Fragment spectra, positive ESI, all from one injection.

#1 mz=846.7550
95.0856 : 34 "C7H11+"
109.1013 : 23 "C8H13+"
121.1015 : 19 "C9H13+"
123.1172 : 17 "C9H15+"
547.4739 : 43 "C35H63O4+"
549.4896 : 98 "C35H65O4+"
551.5044 : 22 "C35H67O4+"
573.4896 : 100 "C37H65O4+"
575.5049 : 71 "C37H67O4+"
601.5209 : 23 "C39H69O4+"
Result: Lipid: TG 50:3 (C53H96O6, [M+NH4]+). tR 1636 s.

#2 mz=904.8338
95.0855 : 21 "C7H11+"
97.1011 : 12 "C7H13+"
109.1013 : 17 "C8H13+"
121.1015 : 12 "C9H13+"
135.1172 : 13 "C10H15+"
265.2534 : 24 "C18H33O+"
603.5367 : 43 "C39H71O4+"
604.5394 : 48
605.5515 : 89 "C39H73O4+"
606.5551 : 100
Result: [M+NH4]+ of TG 54:2, C57H106O6 (rule-based lipid annotation). tR 1711 s.

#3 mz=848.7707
95.0855 : 17 "C7H11+"
109.1014 : 12 "C8H13+"
121.1014 : 7 "C9H13+"
123.1171 : 9 "C9H15+"
135.1172 : 7 "C10H15+"
239.2374 : 11 "C16H31O+"
549.4893 : 45 "C35H65O4+"
551.5046 : 42 "C35H67O4+"
575.5049 : 100 "C37H67O4+"
577.5204 : 29 "C37H69O4+"
Result: triacylglycerol; TG 50:2; C53H98O6; [M+NH4]+. tR 1662 s.

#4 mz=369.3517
109.1013 : 7 "C8H13+"
135.1172 : 10 "C10H15+"
147.1171 : 13 "C11H15+"
149.1327 : 6 "C11H17+"
161.1327 : 15 "C12H17+"
175.1484 : 7 "C13H19+"
215.1798 : 5 "C16H23+"
243.2113 : 7 "C18H27+"
259.2426 : 6 "C19H31+"
369.3521 : 100 "precursor"
Result: Ion formula C27H45+; adduct and structure open. Estimated probability 1.00. tR 1677 s.

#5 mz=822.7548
523.4780 : 66
549.5134 : 100
551.4882 : 18
577.5212 : 40 "C37H69O4+"
805.6855 : 11
Result: Ion formula C51H100NO6+; adduct and structure open. Likely class: Glycerolipids. Estimated probability 1.00. tR 1654 s.

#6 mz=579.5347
95.0855 : 31 "C7H11+"
97.1011 : 12 "C7H13+"
109.1013 : 23 "C8H13+"
111.1170 : 6 "C8H15+"
123.1171 : 14 "C9H15+"
137.1329 : 7 "C10H17+"
151.1485 : 3 "C11H19+"
239.2374 : 11 "C16H31O+"
267.2690 : 7 "C18H35O+"
579.5363 : 100 "precursor"
Result: Ion formula C37H71O4+; adduct and structure open. Likely class: Glycerolipids. Estimated probability 1.00. tR 1450 s.

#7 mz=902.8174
95.0854 : 13 "C7H11+"
109.1013 : 10 "C8H13+"
121.1014 : 8 "C9H13+"
135.1171 : 8 "C10H15+"
247.2426 : 6 "C18H31+"
265.2531 : 15 "C18H33O+"
339.2903 : 6 "C21H39O3+"
601.5204 : 31 "C39H69O4+"
603.5360 : 100 "C39H71O4+"
605.5510 : 30 "C39H73O4+"
Result: triacylglycerol; TG 54:3; C57H104O6; [M+NH4]+. Only the total of carbons and double bonds is known. tR 1693 s.

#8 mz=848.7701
95.0855 : 13 "C7H11+"
109.1014 : 10 "C8H13+"
121.1015 : 8 "C9H13+"
135.1173 : 10 "C10H15+"
237.2222 : 11 "C16H29O+"
265.2534 : 15 "C18H33O+"
549.4896 : 100 "C35H65O4+"
575.5051 : 68 "C37H67O4+"
577.5208 : 59 "C37H69O4+"
603.5372 : 15 "C39H71O4+"
Result: triacylglycerol; TG 50:2; C53H98O6; [M+NH4]+. tR 1653 s.

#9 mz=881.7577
265.2531 : 2 "C18H33O+"
577.5205 : 19 "C37H69O4+"
578.5245 : 3
599.5026 : 19
600.5065 : 3
603.5364 : 11 "C39H71O4+"
604.5391 : 2
625.5182 : 13 "C39H70NaO4+"
626.5218 : 2
881.7590 : 100 "precursor"
Result: Ion C55H102NaO6+, likely [M+Na]+ of C55H102O6; structure open. Likely class: Glycerolipids. Estimated probability 0.94. tR 1684 s.

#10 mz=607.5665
95.0855 : 27 "C7H11+"
97.1011 : 15 "C7H13+"
109.1013 : 20 "C8H13+"
111.1169 : 9 "C8H15+"
123.1171 : 13 "C9H15+"
137.1328 : 7 "C10H17+"
249.2582 : 3 "C18H33+"
267.2689 : 13 "C18H35O+"
495.2669 : 3
607.5677 : 100 "precursor"
Result: Ion formula C39H75O4+; adduct and structure open. Likely class: Glycerolipids. Estimated probability 1.00. tR 1507 s.

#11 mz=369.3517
109.1013 : 7 "C8H13+"
135.1172 : 12 "C10H15+"
147.1172 : 15 "C11H15+"
149.1328 : 7 "C11H17+"
161.1328 : 15 "C12H17+"
175.1485 : 7 "C13H19+"
215.1799 : 5 "C16H23+"
243.2113 : 7 "C18H27+"
259.2429 : 6 "C19H31+"
369.3524 : 100 "precursor"
Result: Ion formula C27H45+; adduct and structure open. Likely class: Steroids and steroid derivatives. Estimated probability 1.00. tR 1685 s.

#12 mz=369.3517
95.0855 : 5 "C7H11+"
109.1013 : 7 "C8H13+"
135.1172 : 11 "C10H15+"
147.1172 : 14 "C11H15+"
149.1328 : 6 "C11H17+"
161.1328 : 14 "C12H17+"
175.1486 : 6 "C13H19+"
243.2113 : 6 "C18H27+"
259.2429 : 6 "C19H31+"
369.3524 : 100 "precursor"
Result: Ion formula C27H45+; adduct and structure open. Likely class: Steroids and steroid derivatives. Estimated probability 1.00. tR 1667 s.

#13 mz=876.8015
95.0855 : 10 "C7H11+"
97.1010 : 4 "C7H13+"
109.1013 : 8 "C8H13+"
121.1012 : 6 "C9H13+"
135.1173 : 6 "C10H15+"
239.2371 : 5 "C16H31O+"
247.2423 : 6 "C18H31+"
265.2530 : 16 "C18H33O+"
577.5203 : 100 "C37H69O4+"
603.5362 : 54 "C39H71O4+"
Result: Lipid: TG 52:2 (C55H102O6, [M+NH4]+). Sum composition; the individual chains are not resolved. tR 1680 s.

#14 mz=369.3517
109.1014 : 6 "C8H13+"
135.1173 : 11 "C10H15+"
147.1173 : 15 "C11H15+"
149.1329 : 7 "C11H17+"
161.1329 : 15 "C12H17+"
175.1486 : 7 "C13H19+"
215.1800 : 5 "C16H23+"
243.2114 : 6 "C18H27+"
259.2428 : 6 "C19H31+"
369.3525 : 100 "precursor"
Result: Ion formula C27H45+; adduct and structure open. Likely class: Steroids and steroid derivatives. Estimated probability 1.00. tR 1698 s.

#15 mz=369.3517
109.1013 : 7 "C8H13+"
135.1172 : 11 "C10H15+"
147.1172 : 14 "C11H15+"
149.1328 : 6 "C11H17+"
161.1328 : 15 "C12H17+"
175.1485 : 7 "C13H19+"
215.1799 : 6 "C16H23+"
243.2113 : 6 "C18H27+"
259.2426 : 5 "C19H31+"
369.3524 : 100 "precursor"
Result: Ion formula C27H45+; adduct and structure open. Estimated probability 1.00. tR 1707 s.

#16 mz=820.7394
95.0855 : 20 "C7H11+"
109.1013 : 17 "C8H13+"
121.1014 : 15 "C9H13+"
135.1172 : 16 "C10H15+"
237.2220 : 16 "C16H29O+"
521.4572 : 100 "C33H61O4+"
547.4734 : 73 "C35H63O4+"
549.4891 : 93 "C35H65O4+"
575.5046 : 35 "C37H67O4+"
577.5206 : 29 "C37H69O4+"
Result: [M+NH4]+ of TG 48:2, C51H94O6 (rule-based lipid annotation). tR 1623 s.

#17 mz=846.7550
547.4922 : 36 "C32H67O6+"
549.5289 : 80
551.5067 : 21 "C35H67O4+"
573.5331 : 100
575.5019 : 67 "C37H67O4+"
577.5303 : 14
601.5420 : 25 "C36H73O6+"
603.5673 : 6
811.7887 : 17
829.7715 : 80
Result: Ion formula C53H100NO6+; adduct and structure open. Estimated probability 0.94. tR 1637 s.

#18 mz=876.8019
95.0854 : 15 "C7H11+"
109.1012 : 9 "C8H13+"
265.2531 : 16 "C18H33O+"
575.5046 : 15 "C37H67O4+"
577.5201 : 100 "C37H69O4+"
579.5357 : 13 "C37H71O4+"
583.5538 : 10
603.5359 : 63 "C39H71O4+"
605.5400 : 11
876.7962 : 16 "precursor"
Result: [M+NH4]+ of TG 52:2, C55H102O6 (rule-based lipid annotation). Only the total of carbons and double bonds is known. tR 1692 s.

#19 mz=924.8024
95.0855 : 35 "C7H11+"
109.1014 : 23 "C8H13+"
121.1014 : 26 "C9H13+"
203.1800 : 31 "C15H23+"
265.2532 : 26 "C18H33O+"
339.2903 : 50 "C21H39O3+"
577.5203 : 31 "C37H69O4+"
603.5363 : 100 "C39H71O4+"
625.5206 : 49 "C41H69O4+"
651.5358 : 23 "C43H71O4+"
Result: Lipid: TG 56:6 (C59H102O6, [M+NH4]+). tR 1651 s.

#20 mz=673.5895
135.1172 : 5 "C10H15+"
147.1172 : 12 "C11H15+"
149.1329 : 6 "C11H17+"
161.1329 : 10 "C12H17+"
175.1490 : 4 "C13H19+"
305.2457 : 100 "C18H34NaO2+"
369.3524 : 30 "C27H45+"
673.5903 : 78 "precursor"
Result: Ion C45H78NaO2+, likely [M+Na]+ of C45H78O2; structure open. Estimated probability 0.97. tR 1749 s.

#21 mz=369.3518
109.1013 : 6 "C8H13+"
135.1172 : 11 "C10H15+"
147.1173 : 13 "C11H15+"
149.1328 : 7 "C11H17+"
161.1328 : 15 "C12H17+"
175.1485 : 8 "C13H19+"
189.1644 : 6 "C14H21+"
215.1799 : 6 "C16H23+"
243.2113 : 6 "C18H27+"
369.3523 : 100 "precursor"
Result: Ion formula C27H45+; adduct and structure open. Likely class: Steroids and steroid derivatives. Estimated probability 1.00. tR 1736 s.

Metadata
Instrument: LTQ Velos ETD
This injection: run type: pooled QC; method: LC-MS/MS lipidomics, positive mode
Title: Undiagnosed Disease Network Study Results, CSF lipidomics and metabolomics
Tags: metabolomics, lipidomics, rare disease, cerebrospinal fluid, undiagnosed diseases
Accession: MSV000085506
